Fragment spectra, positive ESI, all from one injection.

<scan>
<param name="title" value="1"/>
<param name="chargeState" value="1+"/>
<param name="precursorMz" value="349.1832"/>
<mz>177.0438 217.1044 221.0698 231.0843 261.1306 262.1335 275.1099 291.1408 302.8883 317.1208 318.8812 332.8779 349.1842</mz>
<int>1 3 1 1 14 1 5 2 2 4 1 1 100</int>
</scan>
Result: Ion C14H30NaO8+, likely [M+Na]+ of C14H30O8; structure open. (p = 0.98). Retention 1.8 min.
Peak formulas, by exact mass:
217.1044 C8H18NaO5+
261.1306 C10H22NaO6+
275.1099 C10H20NaO7+
291.1408 C11H24NaO7+
349.1842 precursor
Ranked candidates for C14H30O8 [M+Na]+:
heptaethylene glycol, OCCOCCOCCOCCOCCOCCOCCO (30%)
COCCOCOCCOCCOCCOCOCCOC (21%)
COCC(O)COCCOCCOCCOCC(O)COC (in silico) (3%)
none of these (46%)

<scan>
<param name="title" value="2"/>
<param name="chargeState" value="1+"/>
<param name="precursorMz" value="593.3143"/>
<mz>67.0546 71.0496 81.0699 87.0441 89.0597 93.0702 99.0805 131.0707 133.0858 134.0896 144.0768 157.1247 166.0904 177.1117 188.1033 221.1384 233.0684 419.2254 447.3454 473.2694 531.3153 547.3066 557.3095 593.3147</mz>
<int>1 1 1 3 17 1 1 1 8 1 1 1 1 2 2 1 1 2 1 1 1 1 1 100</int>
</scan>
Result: Ion C26H50NaO13+, likely [M+Na]+ of C26H50O13; structure open. Another ion of the same compound would help confirm this. (p = 0.92). Retention 3.8 min.
Peak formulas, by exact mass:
71.0496 C4H7O+
81.0699 C6H9+
87.0441 C4H7O2+
89.0597 C4H9O2+
99.0805 C6H11O+
177.1117 C8H17O4+
473.2694 C22H42NaO9+
531.3153 C25H48NaO10+
547.3066 C25H48NaO11+
593.3147 precursor

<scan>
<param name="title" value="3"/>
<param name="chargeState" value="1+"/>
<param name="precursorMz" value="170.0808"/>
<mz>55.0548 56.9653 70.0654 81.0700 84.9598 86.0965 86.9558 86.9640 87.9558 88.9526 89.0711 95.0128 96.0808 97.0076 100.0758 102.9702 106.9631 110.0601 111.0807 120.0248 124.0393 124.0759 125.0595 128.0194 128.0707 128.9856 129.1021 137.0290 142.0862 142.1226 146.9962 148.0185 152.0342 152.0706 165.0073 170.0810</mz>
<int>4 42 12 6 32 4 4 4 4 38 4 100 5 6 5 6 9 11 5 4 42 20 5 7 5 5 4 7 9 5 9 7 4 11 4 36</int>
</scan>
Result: Ion C8H12NO3+, likely [M+H]+ of C8H11NO3; structure open. (p = 0.92). Retention 0.6 min.
Peak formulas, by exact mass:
55.0548 C4H7+
70.0654 C4H8N+
81.0700 C6H9+
86.0965 C5H12N+
95.0128 C5H3O2+
96.0808 C6H10N+
100.0758 C5H10NO+
110.0601 C6H8NO+
111.0807 C7H11O+
124.0393 C6H6NO2+
124.0759 C7H10NO+
125.0595 C7H9O2+
128.0707 C6H10NO2+
142.0862 C7H12NO2+
152.0706 C8H10NO2+
170.0810 precursor
Ranked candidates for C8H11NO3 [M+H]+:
N-(2-hydroxypropyl)furan-2-carboxamide, CC(O)CNC(=O)c1ccco1 (7%)
N-(3-hydroxypropyl)furan-2-carboxamide, O=C(NCCCO)c1ccco1 (in silico) (4%)
none of these (89%)

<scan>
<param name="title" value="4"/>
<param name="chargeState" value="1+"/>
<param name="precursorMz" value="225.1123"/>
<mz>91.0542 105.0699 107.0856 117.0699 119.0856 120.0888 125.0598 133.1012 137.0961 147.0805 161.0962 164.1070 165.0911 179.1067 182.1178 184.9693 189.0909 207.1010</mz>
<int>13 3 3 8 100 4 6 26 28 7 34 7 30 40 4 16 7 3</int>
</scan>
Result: Ion C12H17O4+, likely [M+H]+ of C12H16O4; structure open. (p = 0.71). Retention 2.7 min.
Peak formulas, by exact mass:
91.0542 C7H7+
117.0699 C9H9+
119.0856 C9H11+
125.0598 C7H9O2+
137.0961 C9H13O+
147.0805 C10H11O+
161.0962 C11H13O+
165.0911 C10H13O2+
179.1067 C11H15O2+
189.0909 C12H13O2+

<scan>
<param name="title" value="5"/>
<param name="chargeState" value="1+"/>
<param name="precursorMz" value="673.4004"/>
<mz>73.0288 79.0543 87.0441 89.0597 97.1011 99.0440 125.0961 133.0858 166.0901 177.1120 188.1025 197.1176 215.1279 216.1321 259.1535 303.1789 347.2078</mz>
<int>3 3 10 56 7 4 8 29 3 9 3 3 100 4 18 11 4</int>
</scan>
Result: Composition C31H61O15+; not identified further. (p = 0.97). Retention 4.2 min.
Peak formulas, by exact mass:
87.0441 C4H7O2+
89.0597 C4H9O2+
97.1011 C7H13+
99.0440 C5H7O2+
125.0961 C8H13O+
177.1120 C8H17O4+
215.1279 C11H19O4+
259.1535 C13H23O5+
303.1789 C15H27O6+
347.2078 C17H31O7+

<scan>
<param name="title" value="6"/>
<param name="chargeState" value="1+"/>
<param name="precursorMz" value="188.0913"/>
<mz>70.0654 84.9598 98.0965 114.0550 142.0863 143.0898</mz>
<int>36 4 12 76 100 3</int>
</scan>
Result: Ion C8H14NO4+, likely [M+H]+ of C8H13NO4; structure open. (p = 0.98). Retention 2.4 min.
Peak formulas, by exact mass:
70.0654 C4H8N+
98.0965 C6H12N+
114.0550 C5H8NO2+
142.0863 C7H12NO2+

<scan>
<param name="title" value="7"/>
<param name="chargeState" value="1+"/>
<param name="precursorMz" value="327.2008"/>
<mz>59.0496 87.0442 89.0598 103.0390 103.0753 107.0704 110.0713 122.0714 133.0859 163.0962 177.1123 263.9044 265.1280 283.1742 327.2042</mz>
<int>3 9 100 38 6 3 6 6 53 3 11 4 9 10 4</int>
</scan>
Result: Composition C14H31O8+; not identified further. (p = 1.00). Retention 1.8 min.
Peak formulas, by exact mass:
87.0442 C4H7O2+
89.0598 C4H9O2+
103.0390 C4H7O3+
103.0753 C5H11O2+
177.1123 C8H17O4+
265.1280 C11H21O7+
283.1742 C12H27O7+
327.2042 precursor

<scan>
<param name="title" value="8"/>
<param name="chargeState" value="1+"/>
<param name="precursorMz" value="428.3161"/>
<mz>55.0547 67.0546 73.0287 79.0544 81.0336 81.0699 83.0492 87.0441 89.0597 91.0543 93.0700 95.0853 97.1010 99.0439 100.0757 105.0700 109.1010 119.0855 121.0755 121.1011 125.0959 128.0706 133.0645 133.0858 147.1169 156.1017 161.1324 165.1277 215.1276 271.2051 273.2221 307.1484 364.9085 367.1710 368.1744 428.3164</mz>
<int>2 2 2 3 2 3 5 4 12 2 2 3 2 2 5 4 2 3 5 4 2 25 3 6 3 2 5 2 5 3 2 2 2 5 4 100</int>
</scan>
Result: Composition C27H42NO3+; not identified further. (p = 1.00). Retention 4.3 min.
Peak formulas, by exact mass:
55.0547 C4H7+
67.0546 C5H7+
73.0287 C3H5O2+
79.0544 C6H7+
81.0336 C5H5O+
81.0699 C6H9+
83.0492 C5H7O+
87.0441 C4H7O2+
91.0543 C7H7+
93.0700 C7H9+
95.0853 C7H11+
97.1010 C7H13+
99.0439 C5H7O2+
100.0757 C5H10NO+
105.0700 C8H9+
109.1010 C8H13+
119.0855 C9H11+
121.1011 C9H13+
125.0959 C8H13O+
128.0706 C6H10NO2+
133.0645 C9H9O+
147.1169 C11H15+
156.1017 C8H14NO2+
161.1324 C12H17+
165.1277 C11H17O+
271.2051 C19H27O+
273.2221 C19H29O+
428.3164 precursor

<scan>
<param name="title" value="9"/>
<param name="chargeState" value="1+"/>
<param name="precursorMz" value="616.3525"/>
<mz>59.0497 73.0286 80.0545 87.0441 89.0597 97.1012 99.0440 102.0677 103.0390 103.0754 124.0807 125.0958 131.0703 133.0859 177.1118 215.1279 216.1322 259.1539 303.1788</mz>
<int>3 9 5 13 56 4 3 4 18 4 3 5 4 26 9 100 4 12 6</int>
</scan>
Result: Ion C27H54NO14+, likely [M+NH4]+ of C27H50O14; structure open. Class: Carboxylic acids and derivatives. (p = 0.95). Retention 4.1 min.
Peak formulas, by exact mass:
73.0286 C3H5O2+
87.0441 C4H7O2+
89.0597 C4H9O2+
103.0390 C4H7O3+
125.0958 C8H13O+
177.1118 C8H17O4+
215.1279 C11H19O4+
259.1539 C13H23O5+
303.1788 C15H27O6+

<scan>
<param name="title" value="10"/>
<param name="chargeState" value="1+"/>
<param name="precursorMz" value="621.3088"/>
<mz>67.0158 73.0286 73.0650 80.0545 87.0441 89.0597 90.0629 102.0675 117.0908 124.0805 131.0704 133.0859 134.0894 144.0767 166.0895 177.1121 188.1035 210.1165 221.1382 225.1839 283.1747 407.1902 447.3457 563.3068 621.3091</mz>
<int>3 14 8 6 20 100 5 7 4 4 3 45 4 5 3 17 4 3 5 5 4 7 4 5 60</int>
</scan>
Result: Ion C27H50NaO14+, likely [M+Na]+ of C27H50O14; structure open. Another ion of the same compound would help confirm this. (p = 0.92). Retention 4.1 min.
Peak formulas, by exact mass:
73.0286 C3H5O2+
73.0650 C4H9O+
87.0441 C4H7O2+
89.0597 C4H9O2+
117.0908 C6H13O2+
177.1121 C8H17O4+
221.1382 C10H21O5+
283.1747 C12H27O7+
621.3091 precursor

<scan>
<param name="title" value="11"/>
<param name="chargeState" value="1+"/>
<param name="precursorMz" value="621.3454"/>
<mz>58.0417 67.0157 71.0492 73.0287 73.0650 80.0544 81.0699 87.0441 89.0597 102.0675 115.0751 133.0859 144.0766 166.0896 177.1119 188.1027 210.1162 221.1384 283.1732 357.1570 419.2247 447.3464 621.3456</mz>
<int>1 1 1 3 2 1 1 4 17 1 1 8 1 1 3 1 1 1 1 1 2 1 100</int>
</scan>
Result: Ion C28H54NaO13+, likely [M+Na]+ of C28H54O13; structure open. Another ion of the same compound would help confirm this. (p = 0.91). Retention 4.4 min.
Peak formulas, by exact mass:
67.0157 C2H4NaO+
73.0287 C3H5O2+
73.0650 C4H9O+
81.0699 C6H9+
87.0441 C4H7O2+
89.0597 C4H9O2+
115.0751 C6H11O2+
177.1119 C8H17O4+
221.1384 C10H21O5+
283.1732 C12H27O7+
447.3464 C26H48NaO4+
621.3456 precursor

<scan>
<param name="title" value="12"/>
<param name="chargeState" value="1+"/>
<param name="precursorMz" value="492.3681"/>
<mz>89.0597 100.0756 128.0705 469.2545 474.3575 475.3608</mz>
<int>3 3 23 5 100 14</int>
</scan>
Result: Ion C29H50NO5+, likely [M+H]+ of C29H49NO5; structure open. (p = 0.90). Retention 3.9 min.
Peak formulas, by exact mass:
128.0705 C6H10NO2+
474.3575 C29H48NO4+

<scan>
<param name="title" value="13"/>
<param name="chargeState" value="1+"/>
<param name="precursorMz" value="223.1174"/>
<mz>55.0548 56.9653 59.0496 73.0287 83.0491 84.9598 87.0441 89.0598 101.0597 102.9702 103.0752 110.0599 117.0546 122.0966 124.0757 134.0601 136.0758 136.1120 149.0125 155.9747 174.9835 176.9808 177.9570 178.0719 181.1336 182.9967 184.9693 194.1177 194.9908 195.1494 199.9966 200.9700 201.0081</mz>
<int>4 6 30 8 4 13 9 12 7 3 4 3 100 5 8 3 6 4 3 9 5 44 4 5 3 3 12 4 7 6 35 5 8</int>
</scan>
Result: Ion C9H19O6+, likely [M+H]+ of C9H18O6; structure open. (p = 0.97). Retention 1.1 min.
Peak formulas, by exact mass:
59.0496 C3H7O+
73.0287 C3H5O2+
87.0441 C4H7O2+
89.0598 C4H9O2+
101.0597 C5H9O2+
117.0546 C5H9O3+
Ranked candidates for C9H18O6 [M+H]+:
methyl 2-[2-[2-(2-hydroxyethoxy)ethoxy]ethoxy]acetate, COC(=O)COCCOCCOCCO (8%)
2-[2-(2-hydroxyethoxy)ethoxy]ethyl 2-methoxyacetate, COCC(=O)OCCOCCOCCO (6%)
none of these (86%)

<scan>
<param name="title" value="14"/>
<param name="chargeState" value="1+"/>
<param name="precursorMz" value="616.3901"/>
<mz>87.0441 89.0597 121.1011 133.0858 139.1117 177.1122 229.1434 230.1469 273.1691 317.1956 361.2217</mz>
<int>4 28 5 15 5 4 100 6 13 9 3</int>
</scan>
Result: Ion C28H58NO13+, likely [M+NH4]+ of C28H54O13; structure open. (p = 0.97). Retention 4.4 min.
Peak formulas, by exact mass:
89.0597 C4H9O2+
121.1011 C9H13+
139.1117 C9H15O+
229.1434 C12H21O4+
273.1691 C14H25O5+
317.1956 C16H29O6+
Ranked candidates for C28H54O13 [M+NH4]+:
O=C(CCCCCCCCC(=O)OCCOCCOCCOCCOCCO)OCCOCCOCCOCCO (in silico) (9%)
O=C(O)CCCCCCCCC(=O)OCCOCCOCCOCCOCCOCCOCCOCCOCCO (in silico) (7%)
none of these (84%)

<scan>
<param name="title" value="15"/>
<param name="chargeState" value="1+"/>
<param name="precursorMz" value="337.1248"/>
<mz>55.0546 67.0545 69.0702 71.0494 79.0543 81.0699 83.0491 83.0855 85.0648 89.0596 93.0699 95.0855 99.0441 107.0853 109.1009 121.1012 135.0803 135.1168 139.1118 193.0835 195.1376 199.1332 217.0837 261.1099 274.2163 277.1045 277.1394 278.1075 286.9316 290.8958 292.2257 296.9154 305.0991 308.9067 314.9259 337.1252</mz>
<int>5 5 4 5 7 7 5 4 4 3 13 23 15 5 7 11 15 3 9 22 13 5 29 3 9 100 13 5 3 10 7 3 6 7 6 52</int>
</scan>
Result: Ion C15H22NaO7+, likely [M+Na]+ of C15H22O7; structure open. (p = 0.92). Retention 3.9 min.
Peak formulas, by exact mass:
55.0546 C4H7+
67.0545 C5H7+
69.0702 C5H9+
71.0494 C4H7O+
79.0543 C6H7+
81.0699 C6H9+
83.0491 C5H7O+
83.0855 C6H11+
93.0699 C7H9+
95.0855 C7H11+
99.0441 C5H7O2+
107.0853 C8H11+
109.1009 C8H13+
121.1012 C9H13+
135.0803 C9H11O+
139.1118 C9H15O+
193.0835 C9H14NaO3+
195.1376 C12H19O2+
199.1332 C11H19O3+
217.0837 C11H14NaO3+
277.1045 C13H18NaO5+
305.0991 C14H18NaO6+
337.1252 precursor

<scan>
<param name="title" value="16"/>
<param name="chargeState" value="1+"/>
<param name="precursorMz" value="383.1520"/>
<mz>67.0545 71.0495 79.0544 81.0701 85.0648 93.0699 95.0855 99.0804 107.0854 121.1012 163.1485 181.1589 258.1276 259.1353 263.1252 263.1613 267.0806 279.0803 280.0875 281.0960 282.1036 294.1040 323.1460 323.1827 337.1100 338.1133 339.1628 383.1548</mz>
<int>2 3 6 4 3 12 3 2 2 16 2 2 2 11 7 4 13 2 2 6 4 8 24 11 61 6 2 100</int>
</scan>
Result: Ion C22H24ClN2O2+, likely [M+H]+ of C22H23ClN2O2; structure open. (p = 1.00). Retention 4.8 min.
Peak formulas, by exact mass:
71.0495 C4H7O+
79.0544 C6H7+
81.0701 C6H9+
85.0648 C5H9O+
93.0699 C7H9+
95.0855 C7H11+
121.1012 C9H13+
259.1353 C19H17N+•
267.0806 C17H14ClN+•
282.1036 C18H17ClN+
294.1040 C19H17ClN+
337.1100 C20H18ClN2O+
383.1548 precursor

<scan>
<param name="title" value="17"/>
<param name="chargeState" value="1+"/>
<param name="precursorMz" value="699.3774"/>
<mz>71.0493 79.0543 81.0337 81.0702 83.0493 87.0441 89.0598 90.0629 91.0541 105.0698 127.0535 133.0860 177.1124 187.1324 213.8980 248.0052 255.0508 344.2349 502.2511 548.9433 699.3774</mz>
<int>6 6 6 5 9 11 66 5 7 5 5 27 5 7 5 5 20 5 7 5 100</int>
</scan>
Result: Ion C30H60NaO16+, likely [M+Na]+ of C30H60O16; structure open. Another ion of the same compound would help confirm this. (p = 0.91). Retention 3.5 min.
Peak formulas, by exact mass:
71.0493 C4H7O+
79.0543 C6H7+
81.0337 C5H5O+
81.0702 C6H9+
83.0493 C5H7O+
87.0441 C4H7O2+
89.0598 C4H9O2+
91.0541 C7H7+
105.0698 C8H9+
127.0535 C10H7+
177.1124 C8H17O4+
187.1324 C10H19O3+
255.0508 C11H11O7+
699.3774 precursor

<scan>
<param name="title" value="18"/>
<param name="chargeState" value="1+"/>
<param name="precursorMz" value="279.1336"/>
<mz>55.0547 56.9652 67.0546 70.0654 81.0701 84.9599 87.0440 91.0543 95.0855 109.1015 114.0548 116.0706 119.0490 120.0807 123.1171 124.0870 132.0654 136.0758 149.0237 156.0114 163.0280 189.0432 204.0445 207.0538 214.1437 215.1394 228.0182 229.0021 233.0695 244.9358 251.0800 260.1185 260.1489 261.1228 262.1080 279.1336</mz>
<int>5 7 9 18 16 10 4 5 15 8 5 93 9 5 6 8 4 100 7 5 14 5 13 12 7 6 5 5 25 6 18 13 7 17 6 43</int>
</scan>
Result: Ion C14H19N2O4+, likely [M+H]+ of C14H18N2O4; structure open. (p = 0.92). Retention 0.6 min.
Peak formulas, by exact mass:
55.0547 C4H7+
67.0546 C5H7+
70.0654 C4H8N+
81.0701 C6H9+
87.0440 C4H7O2+
91.0543 C7H7+
95.0855 C7H11+
109.1015 C8H13+
114.0548 C5H8NO2+
116.0706 C5H10NO2+
119.0490 C8H7O+
120.0807 C8H10N+
123.1171 C9H15+
132.0654 C5H10NO3+
136.0758 C8H10NO+
149.0237 C8H5O3+
207.0538 C10H9NO4+•
233.0695 C12H11NO4+•
261.1228 C14H17N2O3+
262.1080 C14H16NO4+
279.1336 precursor
Ranked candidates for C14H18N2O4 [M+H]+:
tyrosyl-proline, NC(Cc1ccc(O)cc1)C(=O)N1CCCC1C(=O)O (30%)
none of these (70%)

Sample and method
Organism or sample type: Homo sapiens
Instrument: Q Exactive
Study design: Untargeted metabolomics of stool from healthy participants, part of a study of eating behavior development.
Method: C18 RP-UHPLC, Q Exactive, positive mode
Extract: ethanol-water (9:1)
Clinical group: healthy
Material: stool
Title: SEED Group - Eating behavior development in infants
